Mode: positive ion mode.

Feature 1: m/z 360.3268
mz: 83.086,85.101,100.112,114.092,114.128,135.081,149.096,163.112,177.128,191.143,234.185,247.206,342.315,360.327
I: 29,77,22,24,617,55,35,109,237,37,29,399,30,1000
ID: Likely formula C24H41NO ([M+H]+, ion C24H42NO+). (p = 0.73). tR 10.0 min.
Peak formulas, by exact mass: 360.327 C24H42NO+ (precursor); 342.315 C24H40N+ (loss of H2O); 247.206 C17H27O+; 234.185 C15H24NO+; 191.143 C13H19O+; 177.128 C12H17O+; 163.112 C11H15O+; 149.096 C10H13O+; 135.081 C9H11O+; 114.128 C7H16N+; 85.101 C6H13+; 83.086 C6H11+

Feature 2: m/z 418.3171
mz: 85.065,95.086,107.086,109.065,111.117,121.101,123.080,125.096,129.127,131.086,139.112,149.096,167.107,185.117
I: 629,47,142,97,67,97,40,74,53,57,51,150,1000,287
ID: Likely formula C22H40O6 ([M+NH4]+, ion C22H44NO6+). (p = 0.92). tR 10.3 min.
Peak formulas, by exact mass: 185.117 C10H17O3+; 167.107 C10H15O2+; 149.096 C10H13O+; 139.112 C9H15O+; 131.086 C10H11+; 129.127 C8H17O+; 125.096 C8H13O+; 123.080 C8H11O+; 121.101 C9H13+; 111.117 C8H15+; 109.065 C7H9O+; 107.086 C8H11+; 95.086 C7H11+; 85.065 C5H9O+

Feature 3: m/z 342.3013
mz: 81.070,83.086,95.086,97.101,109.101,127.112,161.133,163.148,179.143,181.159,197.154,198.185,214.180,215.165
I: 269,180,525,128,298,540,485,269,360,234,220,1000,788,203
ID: Ion formula C20H40NO3+; adduct and structure open. (p = 0.91). tR 10.8 min.
Peak formulas, by exact mass: 215.165 C12H23O3+; 214.180 C12H24NO2+; 198.185 C12H24NO+; 197.154 C12H21O2+; 181.159 C12H21O+; 179.143 C12H19O+; 163.148 C12H19+; 161.133 C12H17+; 127.112 C8H15O+; 109.101 C8H13+; 97.101 C7H13+; 95.086 C7H11+; 83.086 C6H11+; 81.070 C6H9+

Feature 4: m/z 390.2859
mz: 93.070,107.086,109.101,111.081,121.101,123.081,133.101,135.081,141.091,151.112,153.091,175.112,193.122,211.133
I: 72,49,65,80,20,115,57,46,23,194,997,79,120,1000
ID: Likely formula C20H36O6 ([M+NH4]+, ion C20H40NO6+). (p = 0.87). tR 9.8 min.
Peak formulas, by exact mass: 211.133 C12H19O3+; 193.122 C12H17O2+; 175.112 C12H15O+; 153.091 C9H13O2+; 151.112 C10H15O+; 135.081 C9H11O+; 133.101 C10H13+; 123.081 C8H11O+; 111.081 C7H11O+; 109.101 C8H13+; 107.086 C8H11+; 93.070 C7H9+

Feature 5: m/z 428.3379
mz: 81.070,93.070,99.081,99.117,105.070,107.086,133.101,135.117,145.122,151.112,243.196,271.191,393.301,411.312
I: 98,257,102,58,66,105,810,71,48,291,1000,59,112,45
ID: Likely formula C24H42O5 ([M+NH4]+, ion C24H46NO5+). (p = 0.99). tR 11.1 min.
Peak formulas, by exact mass: 411.312 C24H43O5+ (loss of NH3); 393.301 C24H41O4+ (loss of H2O + NH3); 271.191 C15H27O4+; 243.196 C14H27O3+; 151.112 C10H15O+; 145.122 C8H17O2+; 135.117 C10H15+; 133.101 C10H13+; 107.086 C8H11+; 105.070 C8H9+; 99.117 C7H15+; 99.081 C6H11O+; 93.070 C7H9+; 81.070 C6H9+

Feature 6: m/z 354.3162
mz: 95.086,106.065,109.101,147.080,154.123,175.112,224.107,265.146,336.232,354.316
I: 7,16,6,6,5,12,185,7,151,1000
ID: Unassigned. tR 10.7 min.

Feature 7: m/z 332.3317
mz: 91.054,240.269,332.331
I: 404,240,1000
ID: Benzyl-dimethyl-tetradecylammonium, CCCCCCCCCCCCCC[N+](C)(C)Cc1ccccc1 or a close isomer (C23H42N, [M]+). Class: Benzene and substituted derivatives. (p = 0.97). tR 10.6 min.
Candidates for C23H42N [M]+, with the chance of each: Benzyl-dimethyl-tetradecylammonium, CCCCCCCCCCCCCC[N+](C)(C)Cc1ccccc1 (0.97); not listed (0.03)
Peak formulas, by exact mass: 332.331 C23H42N+ (precursor); 240.269 C16H34N+ (loss of C7H8); 91.054 C7H7+

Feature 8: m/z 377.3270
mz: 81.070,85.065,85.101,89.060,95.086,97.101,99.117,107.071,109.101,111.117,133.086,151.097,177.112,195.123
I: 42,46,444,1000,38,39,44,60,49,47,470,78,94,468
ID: Likely formula C21H44O5 ([M+H]+, ion C21H45O5+). (p = 0.97). tR 10.9 min.
Candidates for C21H44O5 [M+H]+, with the chance of each: 2-[2-[2-(2-tridecoxyethoxy)ethoxy]ethoxy]ethanol, CCCCCCCCCCCCCOCCOCCOCCOCCO (0.43); 2-[2-[2-[2-(11-methyldodecoxy)ethoxy]ethoxy]ethoxy]ethanol, CC(C)CCCCCCCCCCOCCOCCOCCOCCO (0.05); not listed (0.52)
Peak formulas, by exact mass: 195.123 C8H19O5+; 151.097 C6H15O4+; 111.117 C8H15+; 109.101 C8H13+; 107.071 C4H11O3+; 99.117 C7H15+; 85.101 C6H13+; 85.065 C5H9O+; 81.070 C6H9+

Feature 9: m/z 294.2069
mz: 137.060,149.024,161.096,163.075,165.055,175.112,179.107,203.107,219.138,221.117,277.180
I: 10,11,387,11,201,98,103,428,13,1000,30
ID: Ion formula C17H28NO3+; adduct and structure open. (p = 1.00). tR 10.4 min.
Peak formulas, by exact mass: 221.117 C13H17O3+ (loss of C4H11N); 179.107 C11H15O2+; 175.112 C12H15O+; 165.055 C9H9O3+; 161.096 C11H13O+

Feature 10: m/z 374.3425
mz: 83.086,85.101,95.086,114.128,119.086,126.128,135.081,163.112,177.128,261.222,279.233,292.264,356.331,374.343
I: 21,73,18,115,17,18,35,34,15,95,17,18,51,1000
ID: Likely formula C25H43NO ([M+H]+, ion C25H44NO+). (p = 0.85). tR 10.2 min.
Peak formulas, by exact mass: 374.343 C25H44NO+ (precursor); 356.331 C25H42N+ (loss of H2O); 292.264 C19H34NO+ (loss of C6H10); 261.222 C18H29O+; 177.128 C12H17O+; 163.112 C11H15O+; 135.081 C9H11O+; 126.128 C8H16N+; 119.086 C9H11+; 114.128 C7H16N+; 95.086 C7H11+; 85.101 C6H13+; 83.086 C6H11+

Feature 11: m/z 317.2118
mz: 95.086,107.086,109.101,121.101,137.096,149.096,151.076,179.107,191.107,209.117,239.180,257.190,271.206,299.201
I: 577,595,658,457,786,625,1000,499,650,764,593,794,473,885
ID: Ion formula C20H29O3+; adduct and structure open. (p = 1.00). tR 10.4 min.
Peak formulas, by exact mass: 299.201 C20H27O2+ (loss of H2O); 271.206 C19H27O+ (loss of CH2O2); 257.190 C18H25O+ (loss of C2H4O2); 239.180 C18H23+ (loss of C2H6O3); 209.117 C12H17O3+; 191.107 C12H15O2+; 179.107 C11H15O2+; 151.076 C9H11O2+; 149.096 C10H13O+; 137.096 C9H13O+; 121.101 C9H13+; 109.101 C8H13+; 107.086 C8H11+; 95.086 C7H11+

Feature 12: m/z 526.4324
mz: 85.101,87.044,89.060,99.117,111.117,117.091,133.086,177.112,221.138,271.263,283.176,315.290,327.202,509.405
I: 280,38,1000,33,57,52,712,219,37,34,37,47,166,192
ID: Likely formula C27H56O8 ([M+NH4]+, ion C27H60NO8+). (p = 0.95). tR 10.9 min.
Candidates for C27H56O8 [M+NH4]+, with the chance of each: CCCCCCCCCCCCCOCCOCCOCCOCCOCCOCCOCCO (0.19); CCCCCCCCCCCC(C)OCCOCCOCCOCCOCCOCCOCCO (in silico) (0.10); not listed (0.71)
Peak formulas, by exact mass: 509.405 C27H57O8+ (loss of NH3); 327.202 C14H31O8+; 117.091 C6H13O2+; 111.117 C8H15+; 85.101 C6H13+

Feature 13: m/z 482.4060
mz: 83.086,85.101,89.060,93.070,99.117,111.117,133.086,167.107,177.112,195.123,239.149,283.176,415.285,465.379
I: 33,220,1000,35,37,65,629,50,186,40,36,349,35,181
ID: Likely formula C25H52O7 ([M+NH4]+, ion C25H56NO7+). (p = 0.97). tR 11.0 min.
Candidates for C25H52O7 [M+NH4]+, with the chance of each: CCCCCCCCCCCCCOCCOCCOCCOCCOCCOCCO (0.30); CC(C)CCCCCCCCCCOCCOCCOCCOCCOCCOCCO (0.09); not listed (0.61)
Peak formulas, by exact mass: 465.379 C25H53O7+ (loss of NH3); 283.176 C12H27O7+; 195.123 C8H19O5+; 167.107 C10H15O2+; 111.117 C8H15+; 85.101 C6H13+

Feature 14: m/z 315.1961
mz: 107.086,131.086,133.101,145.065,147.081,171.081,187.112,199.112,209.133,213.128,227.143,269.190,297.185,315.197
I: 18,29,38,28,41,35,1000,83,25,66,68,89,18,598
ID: Neutral formula C20H26O3 ([M+H]+); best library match 1,4a-dimethyl-9-oxo-7-propan-2-yl-3,4,10,10a-tetrahydro-2H-phenanthrene-1-carboxylic acid, SMILES c1c(C(C)C)ccc2c1C(=O)CC1C(C)(C(=O)O)CCCC21C. tR 10.2 min.
Peak formulas, by exact mass: 315.197 C20H27O3+ (precursor); 269.190 C19H25O+ (loss of CH2O2); 227.143 C16H19O+ (loss of C4H8O2); 213.128 C15H17O+; 209.133 C16H17+; 199.112 C14H15O+; 187.112 C13H15O+; 171.081 C12H11O+; 147.081 C10H11O+; 145.065 C10H9O+; 131.086 C10H11+

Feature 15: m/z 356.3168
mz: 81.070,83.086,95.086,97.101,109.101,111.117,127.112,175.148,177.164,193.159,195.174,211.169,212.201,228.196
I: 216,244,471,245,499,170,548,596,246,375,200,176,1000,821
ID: Ion formula C21H42NO3+; adduct and structure open. (p = 0.94). tR 11.0 min.
Peak formulas, by exact mass: 228.196 C13H26NO2+; 212.201 C13H26NO+; 211.169 C13H23O2+; 195.174 C13H23O+; 193.159 C13H21O+; 177.164 C13H21+; 175.148 C13H19+; 127.112 C8H15O+; 111.117 C8H15+; 109.101 C8H13+; 97.101 C7H13+; 95.086 C7H11+; 83.086 C6H11+; 81.070 C6H9+

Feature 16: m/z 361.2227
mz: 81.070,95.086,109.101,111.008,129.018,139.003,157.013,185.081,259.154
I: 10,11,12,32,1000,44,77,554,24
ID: Neutral formula C18H32O7 ([M+H]+); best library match Tributyl citrate, SMILES CCCCOC(=O)CC(O)(CC(=O)OCCCC)C(=O)OCCCC. tR 10.6 min.
Peak formulas, by exact mass: 185.081 C9H13O4+; 157.013 C6H5O5+; 129.018 C5H5O4+; 111.008 C5H3O3+

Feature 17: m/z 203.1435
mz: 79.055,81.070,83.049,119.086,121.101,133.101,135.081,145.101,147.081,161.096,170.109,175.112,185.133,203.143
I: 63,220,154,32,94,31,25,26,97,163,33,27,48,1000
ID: Ion formula C14H19O+; adduct and structure open. (p = 1.00). tR 9.9 min.
Peak formulas, by exact mass: 203.143 C14H19O+ (precursor); 185.133 C14H17+ (loss of H2O); 175.112 C12H15O+ (loss of C2H4); 170.109 C13H14+•; 161.096 C11H13O+ (loss of C3H6); 147.081 C10H11O+ (loss of C4H8); 145.101 C11H13+ (loss of C3H6O); 135.081 C9H11O+ (loss of C5H8); 133.101 C10H13+ (loss of C4H6O); 121.101 C9H13+ (loss of C5H6O); 119.086 C9H11+ (loss of C5H8O); 83.049 C5H7O+; 81.070 C6H9+; 79.055 C6H7+

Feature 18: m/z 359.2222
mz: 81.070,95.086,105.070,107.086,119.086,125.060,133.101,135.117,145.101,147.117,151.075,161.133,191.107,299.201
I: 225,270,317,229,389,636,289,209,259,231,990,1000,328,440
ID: Ion formula C22H31O4+; adduct and structure open. (p = 1.00). tR 10.6 min.
Peak formulas, by exact mass: 299.201 C20H27O2+ (loss of C2H4O2); 191.107 C12H15O2+; 161.133 C12H17+; 151.075 C9H11O2+; 147.117 C11H15+; 145.101 C11H13+; 135.117 C10H15+; 133.101 C10H13+; 125.060 C7H9O2+; 119.086 C9H11+; 107.086 C8H11+; 105.070 C8H9+; 95.086 C7H11+; 81.070 C6H9+

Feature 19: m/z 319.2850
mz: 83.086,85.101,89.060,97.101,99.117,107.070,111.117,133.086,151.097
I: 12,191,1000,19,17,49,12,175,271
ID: [M+H]+ of Triethylene Glycol Monododecyl Ether (C18H38O4); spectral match. CCCCCCCCCCCCOCCOCCOCCO Chain, branch and double-bond positions are not determined. tR 10.9 min.
Peak formulas, by exact mass: 151.097 C6H15O4+; 107.070 C4H11O3+; 99.117 C7H15+; 97.101 C7H13+; 85.101 C6H13+

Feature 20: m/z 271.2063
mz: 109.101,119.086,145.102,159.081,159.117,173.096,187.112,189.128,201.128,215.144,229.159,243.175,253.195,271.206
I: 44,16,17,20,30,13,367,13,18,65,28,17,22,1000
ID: Ion formula C19H27O+; adduct and structure open. (p = 1.00). tR 11.0 min.
Peak formulas, by exact mass: 271.206 C19H27O+ (precursor); 253.195 C19H25+ (loss of H2O); 243.175 C17H23O+ (loss of C2H4); 229.159 C16H21O+ (loss of C3H6); 215.144 C15H19O+ (loss of C4H8); 201.128 C14H17O+ (loss of C5H10); 187.112 C13H15O+ (loss of C6H12); 159.117 C12H15+; 159.081 C11H11O+; 145.102 C11H13+; 119.086 C9H11+; 109.101 C8H13+

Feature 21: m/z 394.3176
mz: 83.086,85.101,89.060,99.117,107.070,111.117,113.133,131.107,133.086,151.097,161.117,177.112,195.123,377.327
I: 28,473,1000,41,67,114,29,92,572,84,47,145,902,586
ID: Likely formula C20H40O6 ([M+NH4]+, ion C20H44NO6+). (p = 0.95). tR 10.9 min.
Peak formulas, by exact mass: 195.123 C8H19O5+; 177.112 C8H17O4+; 161.117 C8H17O3+; 151.097 C6H15O4+; 133.086 C6H13O3+; 131.107 C7H15O2+; 111.117 C8H15+; 107.070 C4H11O3+; 99.117 C7H15+; 89.060 C4H9O2+; 85.101 C6H13+

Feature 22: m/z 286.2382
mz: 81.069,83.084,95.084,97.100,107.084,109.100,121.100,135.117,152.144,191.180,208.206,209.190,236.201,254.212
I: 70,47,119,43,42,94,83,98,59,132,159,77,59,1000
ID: Likely formula C16H31NO3 ([M+H]+, ion C16H32NO3+). (p = 0.99). tR 10.0 min.
Peak formulas, by exact mass: 254.212 C15H28NO2+ (loss of CH4O); 236.201 C15H26NO+ (loss of CH6O2); 209.190 C14H25O+ (loss of C2H7NO2); 208.206 C14H26N+ (loss of C2H6O3); 191.180 C14H23+ (loss of C2H9NO3); 152.144 C10H18N+; 135.117 C10H15+

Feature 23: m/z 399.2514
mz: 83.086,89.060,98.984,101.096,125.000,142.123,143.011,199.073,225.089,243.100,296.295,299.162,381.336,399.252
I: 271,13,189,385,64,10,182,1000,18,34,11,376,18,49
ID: [M+H]+ of Tri(butoxyethyl)phosphate (C18H39O7P); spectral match. CCCCOCCOP(=O)(OCCOCCCC)OCCOCCCC. tR 10.4 min.
Peak formulas, by exact mass: 399.252 C18H40O7P+ (precursor); 299.162 C12H28O6P+ from *OP(=O)(OCCOCCCC)OCCOCCCC; 243.100 C8H20O6P+; 225.089 C8H18O5P+; 199.073 C6H16O5P+; 143.011 C2H8O5P+; 125.000 C2H6O4P+; 101.096 C6H13O+ from *CCOCCCC; 98.984 H4O4P+; 83.086 C6H11+

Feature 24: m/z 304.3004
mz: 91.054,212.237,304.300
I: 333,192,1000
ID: Benzododecinium, CCCCCCCCCCCC[N+](C)(C)Cc1ccccc1 or a close isomer (C21H38N, [M]+). (p = 0.97). tR 10.2 min.
Candidates for C21H38N [M]+, with the chance of each: Benzododecinium, CCCCCCCCCCCC[N+](C)(C)Cc1ccccc1 (0.97); not listed (0.03)
Peak formulas, by exact mass: 304.300 C21H38N+ (precursor); 212.237 C14H30N+ (loss of C7H8); 91.054 C7H7+

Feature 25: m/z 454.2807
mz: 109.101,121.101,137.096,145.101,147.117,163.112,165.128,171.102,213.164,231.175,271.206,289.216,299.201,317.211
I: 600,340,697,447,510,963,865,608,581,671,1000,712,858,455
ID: Likely formula C24H36O7 ([M+NH4]+, ion C24H40NO7+). (p = 0.99). tR 10.2 min.
Peak formulas, by exact mass: 317.211 C20H29O3+; 289.216 C19H29O2+; 271.206 C19H27O+; 231.175 C16H23O+; 213.164 C16H21+; 171.102 C9H15O3+; 165.128 C11H17O+; 163.112 C11H15O+; 147.117 C11H15+; 145.101 C11H13+; 137.096 C9H13O+; 121.101 C9H13+; 109.101 C8H13+

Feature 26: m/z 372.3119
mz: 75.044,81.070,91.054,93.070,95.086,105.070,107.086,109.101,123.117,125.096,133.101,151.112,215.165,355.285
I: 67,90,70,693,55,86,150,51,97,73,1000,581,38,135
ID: Likely formula C21H38O4 ([M+NH4]+, ion C21H42NO4+). (p = 0.77). tR 11.1 min.
Peak formulas, by exact mass: 355.285 C21H39O4+ (loss of NH3); 151.112 C10H15O+; 133.101 C10H13+; 125.096 C8H13O+; 123.117 C9H15+; 109.101 C8H13+; 107.086 C8H11+; 105.070 C8H9+; 95.086 C7H11+; 93.070 C7H9+; 91.054 C7H7+; 81.070 C6H9+; 75.044 C3H7O2+

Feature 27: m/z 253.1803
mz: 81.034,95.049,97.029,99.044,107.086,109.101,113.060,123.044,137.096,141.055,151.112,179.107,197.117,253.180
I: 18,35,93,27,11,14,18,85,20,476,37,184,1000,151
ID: Likely formula C15H24O3 ([M+H]+, ion C15H25O3+). (p = 0.94). tR 9.9 min.
Candidates for C15H24O3 [M+H]+, with the chance of each: 5,7-ditert-butyl-8-oxabicyclo[3.2.1]octane-3,6-dione, CC(C)(C)C1C(=O)C2(C(C)(C)C)CC(=O)CC1O2 (0.09); CC(C)(C)CC(=O)C=CC=CC(=O)OC(C)(C)C (in silico) (0.04); not listed (0.87)
Peak formulas, by exact mass: 253.180 C15H25O3+ (precursor); 197.117 C11H17O3+ (loss of C4H8); 179.107 C11H15O2+ (loss of C4H10O); 141.055 C7H9O3+; 123.044 C7H7O2+; 97.029 C5H5O2+

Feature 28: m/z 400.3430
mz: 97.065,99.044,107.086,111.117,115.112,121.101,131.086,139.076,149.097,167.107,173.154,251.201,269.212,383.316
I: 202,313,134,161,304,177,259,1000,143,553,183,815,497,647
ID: Ion formula C23H46NO4+; adduct and structure open. (p = 0.99). tR 11.1 min.
Peak formulas, by exact mass: 383.316 C23H43O4+ (loss of NH3); 269.212 C16H29O3+; 173.154 C10H21O2+; 167.107 C10H15O2+; 149.097 C10H13O+; 139.076 C8H11O2+; 131.086 C10H11+; 121.101 C9H13+; 115.112 C7H15O+; 111.117 C8H15+; 107.086 C8H11+; 99.044 C5H7O2+; 97.065 C6H9O+

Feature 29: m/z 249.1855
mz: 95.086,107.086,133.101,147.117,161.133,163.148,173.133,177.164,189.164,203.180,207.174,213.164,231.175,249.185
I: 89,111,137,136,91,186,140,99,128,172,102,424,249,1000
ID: Likely formula C16H24O2 ([M+H]+, ion C16H25O2+). (p = 0.77). tR 9.9 min.
Peak formulas, by exact mass: 249.185 C16H25O2+ (precursor); 231.175 C16H23O+ (loss of H2O); 213.164 C16H21+ (loss of 2 H2O); 207.174 C14H23O+ (loss of C2H2O); 203.180 C15H23+ (loss of CH2O2); 189.164 C14H21+ (loss of C2H4O2); 177.164 C13H21+ (loss of C3H4O2); 173.133 C13H17+ (loss of C3H8O2); 163.148 C12H19+ (loss of C4H6O2); 161.133 C12H17+ (loss of C4H8O2); 147.117 C11H15+; 133.101 C10H13+; 107.086 C8H11+; 95.086 C7H11+

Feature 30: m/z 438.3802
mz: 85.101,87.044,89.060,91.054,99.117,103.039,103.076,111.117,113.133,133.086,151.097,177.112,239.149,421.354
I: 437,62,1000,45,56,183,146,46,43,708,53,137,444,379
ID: Likely formula C23H48O6 ([M+NH4]+, ion C23H52NO6+). (p = 0.97). tR 10.8 min.
Candidates for C23H48O6 [M+NH4]+, with the chance of each: 2-[2-[2-[2-(2-tridecoxyethoxy)ethoxy]ethoxy]ethoxy]ethanol, CCCCCCCCCCCCCOCCOCCOCCOCCOCCO (0.30); not listed (0.70)
Peak formulas, by exact mass: 421.354 C23H49O6+ (loss of NH3); 239.149 C10H23O6+; 151.097 C6H15O4+; 113.133 C8H17+; 111.117 C8H15+; 103.076 C5H11O2+; 103.039 C4H7O3+; 99.117 C7H15+; 91.054 C7H7+; 87.044 C4H7O2+; 85.101 C6H13+

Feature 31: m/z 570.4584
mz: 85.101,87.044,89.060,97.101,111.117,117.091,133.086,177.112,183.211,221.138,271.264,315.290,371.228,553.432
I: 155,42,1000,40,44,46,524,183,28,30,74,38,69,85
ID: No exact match. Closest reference: Polidocanol, CCCCCCCCCCCCOCCOCCOCCOCCOCCOCCOCCOCCOCCO ([M+NH4]+ 600.4681), shifted by -30.0106 (-CH2O). Ion C29H64NO9+, neutral C29H60O9. The link is tentative. tR 11.1 min.
Peak formulas, by exact mass: 553.432 C29H61O9+ (loss of NH3); 371.228 C16H35O9+; 271.264 C17H35O2+; 221.138 C10H21O5+; 183.211 C13H27+; 177.112 C8H17O4+; 133.086 C6H13O3+; 117.091 C6H13O2+; 111.117 C8H15+; 97.101 C7H13+; 89.060 C4H9O2+; 87.044 C4H7O2+; 85.101 C6H13+

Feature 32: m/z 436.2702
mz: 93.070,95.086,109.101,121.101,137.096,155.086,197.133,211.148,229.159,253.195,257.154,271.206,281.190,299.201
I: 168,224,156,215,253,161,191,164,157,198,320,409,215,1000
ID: Likely formula C24H34O6 ([M+NH4]+, ion C24H38NO6+). (p = 0.99). tR 10.9 min.
Peak formulas, by exact mass: 299.201 C20H27O2+; 271.206 C19H27O+; 257.154 C17H21O2+; 253.195 C19H25+; 229.159 C16H21O+; 211.148 C16H19+; 197.133 C15H17+; 155.086 C12H11+; 137.096 C9H13O+; 121.101 C9H13+; 109.101 C8H13+; 95.086 C7H11+; 93.070 C7H9+

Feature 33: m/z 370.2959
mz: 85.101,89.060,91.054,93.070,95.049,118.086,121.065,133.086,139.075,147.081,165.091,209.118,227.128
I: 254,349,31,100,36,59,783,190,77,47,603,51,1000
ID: Ion formula C21H40NO4+; adduct and structure open. Class: Phenol ethers. (p = 1.00). tR 10.7 min.
Peak formulas, by exact mass: 227.128 C12H19O4+; 165.091 C10H13O2+; 147.081 C10H11O+; 139.075 C8H11O2+; 121.065 C8H9O+; 93.070 C7H9+; 85.101 C6H13+

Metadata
Source given for the study: environmental samples
Mass spectrometer: Q Exactive
Preparation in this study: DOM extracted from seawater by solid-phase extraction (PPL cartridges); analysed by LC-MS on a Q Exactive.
Method: Q Exactive LC-MS
Material: coral reef seawater dissolved organic matter
Extract: solid-phase extraction (PPL)
Setting: coral reef
Study: DOM - Curacao Coral Reef
MassIVE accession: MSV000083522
